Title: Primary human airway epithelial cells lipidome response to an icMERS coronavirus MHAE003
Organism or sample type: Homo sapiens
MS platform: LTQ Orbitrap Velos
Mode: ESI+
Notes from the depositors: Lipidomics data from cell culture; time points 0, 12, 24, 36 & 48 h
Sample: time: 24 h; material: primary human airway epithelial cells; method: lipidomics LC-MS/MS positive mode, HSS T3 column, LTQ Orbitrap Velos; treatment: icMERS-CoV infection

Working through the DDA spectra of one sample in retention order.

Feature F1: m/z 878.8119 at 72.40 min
95.0853 | 22% C7H11+
97.1009 | 13% C7H13+
109.1009 | 19% C8H13+
123.1164 | 8% C9H15+
239.2360 | 10% C16H31O+
265.2515 | 13% C18H33O+
577.5174 | 100% C37H69O4+
579.5325 | 85% C37H71O4+
605.5474 | 90% C39H73O4+
607.5635 | 11% C39H75O4+
-> Level 3: TG 52:1 | C55H104O6 | [M+NH4]+.

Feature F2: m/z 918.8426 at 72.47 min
95.0853 | 100% C7H11+
97.1009 | 56% C7H13+
109.1009 | 71% C8H13+
111.1165 | 26% C8H15+
121.1008 | 34% C9H13+
123.1164 | 33% C9H15+
135.1163 | 36% C10H15+
149.1319 | 21% C11H17+
591.5324 | 22% C38H71O4+
619.5631 | 45% C40H75O4+
-> Tentative composition C58H112NO6+.

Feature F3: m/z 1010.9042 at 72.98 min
95.0854 | 57% C7H11+
109.1009 | 43% C8H13+
121.1009 | 34% C9H13+
135.1166 | 31% C10H15+
265.2516 | 24% C18H33O+
603.5337 | 23% C39H71O4+
629.5479 | 24% C41H73O4+
685.6104 | 42% C45H81O4+
711.6271 | 100% C47H83O4+
713.6431 | 35% C47H85O4+
-> Level 3: TG 62:5 | C65H116O6 | [M+NH4]+.

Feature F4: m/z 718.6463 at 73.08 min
184.0046 | 11%
349.2882 | 3%
369.3508 | 100% C27H45+
577.5502 | 83%
683.7925 | 3%
699.8007 | 9%
700.7855 | 28%
701.7996 | 20%
-> [M+NH4]+ of CE 22:4, C49H80O2 (rule-based lipid annotation).

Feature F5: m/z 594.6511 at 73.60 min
272.2942 | 70% C17H38NO+
282.3148 | 33% C19H40N+
300.3252 | 100% C19H42NO+
310.3457 | 26% C21H44N+
338.3770 | 29% C23H48N+
340.3926 | 13% C23H50N+
352.3925 | 25% C24H50N+
356.3879 | 27% C23H50NO+
394.4398 | 11% C27H56N+
436.4861 | 12% C30H62N+ (loss of C10H22O)
-> The ion is C40H84NO+. Class: Organonitrogen compounds.

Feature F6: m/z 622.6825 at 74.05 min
282.3146 | 12% C19H40N+
296.3299 | 6% C20H42N+
300.3250 | 100% C19H42NO+
310.3453 | 5% C21H44N+
338.3765 | 4% C23H48N+
352.3922 | 3%
604.6777 | 4%
622.6894 | 19% C42H88NO+ (precursor)
-> Tentative composition C42H88NO+.

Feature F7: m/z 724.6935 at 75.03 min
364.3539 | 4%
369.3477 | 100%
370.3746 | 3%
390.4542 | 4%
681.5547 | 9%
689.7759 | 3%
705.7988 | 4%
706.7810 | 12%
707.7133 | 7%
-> cholesteryl ester; CE 22:1; C49H86O2; [M+NH4]+.

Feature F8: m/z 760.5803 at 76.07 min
184.0745 | 100% C12H10NO+
390.4076 | 4%
702.6332 | 9%
742.8729 | 9%
743.7709 | 3%
-> Likely formula C42H82NO8P ([M+H]+, ion C42H83NO8P+).
